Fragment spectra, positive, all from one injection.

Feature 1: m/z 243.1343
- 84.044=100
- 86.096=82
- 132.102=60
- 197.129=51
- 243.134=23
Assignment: The ion is C11H19N2O4+. Likely class: Carboxylic acids and derivatives. Retention 3.1 min.

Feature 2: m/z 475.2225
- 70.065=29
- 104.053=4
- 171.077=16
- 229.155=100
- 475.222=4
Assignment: The ion is C20H35N4O7S+. Retention 5.7 min.

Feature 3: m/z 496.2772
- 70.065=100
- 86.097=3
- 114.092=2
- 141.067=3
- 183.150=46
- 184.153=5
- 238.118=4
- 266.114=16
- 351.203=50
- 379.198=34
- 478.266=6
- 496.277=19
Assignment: Fragments: 351.203 C17H27N4O4+, 183.150 C10H19N2O+, 70.065 C4H8N+. C23H38N5O7+; most likely C23H37N5O7 as [M+H]+. No structure assigned. Likely class: Polypeptides. Retention 5.8 min.
Candidates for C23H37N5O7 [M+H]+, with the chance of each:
- CCC(C)C(NC(=O)C1CCCN1C(=O)CNC(=O)C1CCC(=O)N1)C(=O)NC(C(=O)O)C(C)C (in silico): 0.08
- CC(C)CC(NC(=O)C1CCCN1C(=O)CNC(=O)C1CCC(=O)N1)C(=O)NC(C(=O)O)C(C)C (in silico): 0.06
- not listed: 0.86

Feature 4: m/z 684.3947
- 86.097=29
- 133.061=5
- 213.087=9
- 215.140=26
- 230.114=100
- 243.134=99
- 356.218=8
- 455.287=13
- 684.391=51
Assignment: Fragments: 215.140 C10H19N2O3+, 213.087 C9H13N2O4+, 86.097 C5H12N+. C31H54N7O10+; most likely C31H53N7O10 as [M+H]+. No structure assigned. Likely class: Carboxylic acids and derivatives. Retention 6.1 min.

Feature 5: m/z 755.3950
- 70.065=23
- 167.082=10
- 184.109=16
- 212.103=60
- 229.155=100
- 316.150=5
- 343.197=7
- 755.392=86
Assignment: The ion is C33H55N8O12+. Retention 6.3 min.

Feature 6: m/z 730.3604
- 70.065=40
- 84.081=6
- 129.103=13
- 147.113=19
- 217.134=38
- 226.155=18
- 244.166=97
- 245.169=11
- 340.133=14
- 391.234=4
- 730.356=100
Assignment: C35H52N7O8S+; most likely C35H51N7O8S as [M+H]+. No structure assigned. Likely class: Carboxylic acids and derivatives. Retention 6.6 min.

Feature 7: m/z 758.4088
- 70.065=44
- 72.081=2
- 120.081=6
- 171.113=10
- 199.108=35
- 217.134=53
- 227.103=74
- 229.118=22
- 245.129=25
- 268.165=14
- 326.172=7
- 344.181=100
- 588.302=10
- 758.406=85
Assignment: Main product ions: 217.134 C13H17N2O+, 70.065 C4H8N+. C37H56N7O10+; most likely C37H55N7O10 as [M+H]+. No structure assigned. Likely class: Carboxylic acids and derivatives. Retention 7.1 min.
Candidates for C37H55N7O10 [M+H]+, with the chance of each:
- CC(NC(=O)C(N)C(C)C)C(=O)N1CCCC1C(=O)NC(Cc1ccccc1)C(=O)N1CCCC1C(=O)NC(CCC(=O)O)C(=O)NC(C(=O)O)C(C)C (in silico): 0.19
- not listed: 0.81

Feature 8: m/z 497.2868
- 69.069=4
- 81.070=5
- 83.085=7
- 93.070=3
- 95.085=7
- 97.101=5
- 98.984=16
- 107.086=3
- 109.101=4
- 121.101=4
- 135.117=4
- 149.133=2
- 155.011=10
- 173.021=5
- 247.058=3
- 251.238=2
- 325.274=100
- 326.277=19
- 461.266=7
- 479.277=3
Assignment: Fragments: 461.266 C23H42O7P+, 325.274 C20H37O3+, 155.011 C3H8O5P+, 98.984 H4O4P+, 95.085 C7H11+, 83.085 C6H11+. The ion is C23H46O9P+. Likely class: Glycerophospholipids. Retention 11.3 min.

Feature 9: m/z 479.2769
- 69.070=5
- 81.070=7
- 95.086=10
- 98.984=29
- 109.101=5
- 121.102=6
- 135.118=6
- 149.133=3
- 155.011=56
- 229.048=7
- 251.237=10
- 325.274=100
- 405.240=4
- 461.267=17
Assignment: Assigned ions: 461.267 C23H42O7P+, 325.274 C20H37O3+, 155.011 C3H8O5P+, 98.984 H4O4P+. The ion is C23H44O8P+. Likely class: Glycerophospholipids. Retention 11.4 min.

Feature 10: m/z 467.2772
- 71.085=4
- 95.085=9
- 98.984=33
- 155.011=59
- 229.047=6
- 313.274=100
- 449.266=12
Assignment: Assigned ions: 449.266 C22H42O7P+, 313.274 C19H37O3+, 155.011 C3H8O5P+, 98.984 H4O4P+. The ion is C22H44O8P+. Likely class: Glycerophospholipids. Retention 11.5 min.

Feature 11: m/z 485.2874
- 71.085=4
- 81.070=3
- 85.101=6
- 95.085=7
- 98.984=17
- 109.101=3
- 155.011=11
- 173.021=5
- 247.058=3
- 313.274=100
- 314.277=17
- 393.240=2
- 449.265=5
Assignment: C22H45O9P, [M+H]+: LPG 16:0 or an isomer (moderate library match). Compound class: lysophosphatidylglycerol. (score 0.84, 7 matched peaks). Retention 11.5 min.

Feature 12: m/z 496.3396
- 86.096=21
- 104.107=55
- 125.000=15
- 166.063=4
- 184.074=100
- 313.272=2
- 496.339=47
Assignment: Fragments are those of a lysophosphatidylcholine. Mass fits LPC 16:0, C24H50NO7P, as [M+H]+. Retention 12.8 min.

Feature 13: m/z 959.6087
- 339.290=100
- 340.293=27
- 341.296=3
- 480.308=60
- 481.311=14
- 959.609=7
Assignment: The ion is C46H93N2O14P2+. Likely class: Glycerophospholipids. Retention 12.8 min.

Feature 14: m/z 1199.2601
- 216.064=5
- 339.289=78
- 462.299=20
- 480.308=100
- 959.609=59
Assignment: Unassigned. Retention 13.1 min.

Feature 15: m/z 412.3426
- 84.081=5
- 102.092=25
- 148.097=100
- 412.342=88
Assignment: The ion is C24H46NO4+. Retention 14.3 min.

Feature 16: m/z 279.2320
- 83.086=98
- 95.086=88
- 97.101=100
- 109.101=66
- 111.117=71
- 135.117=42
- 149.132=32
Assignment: The ion is C18H31O2+. Retention 15.9 min.

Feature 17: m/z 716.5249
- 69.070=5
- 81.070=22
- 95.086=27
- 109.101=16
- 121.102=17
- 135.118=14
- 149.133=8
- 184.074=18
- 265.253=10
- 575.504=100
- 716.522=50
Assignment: The ion is C39H75NO8P+. Likely class: Glycerophospholipids. Retention 16.3 min.

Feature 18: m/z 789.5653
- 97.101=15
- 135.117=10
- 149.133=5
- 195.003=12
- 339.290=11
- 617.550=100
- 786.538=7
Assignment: Main product ions: 617.550 C40H73O4+, 339.290 C21H39O3+, 135.117 C10H15+, 97.101 C7H13+. C43H82O10P+; most likely C43H81O10P as [M+H]+. No structure assigned. Likely class: Glycerophospholipids. Retention 16.8 min.

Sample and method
Organism: Halomonas
MS platform: impact II
Preparation in this study: Cultures on agar or in broth extracted with 2:2:1 MeOH:EtOAc:H2O, wet or lyophilized; LC-MS/MS on a Bruker impact II QTOF.
Medium: agar
Strain: Cn-5-12
Extract: Lyophilized
Data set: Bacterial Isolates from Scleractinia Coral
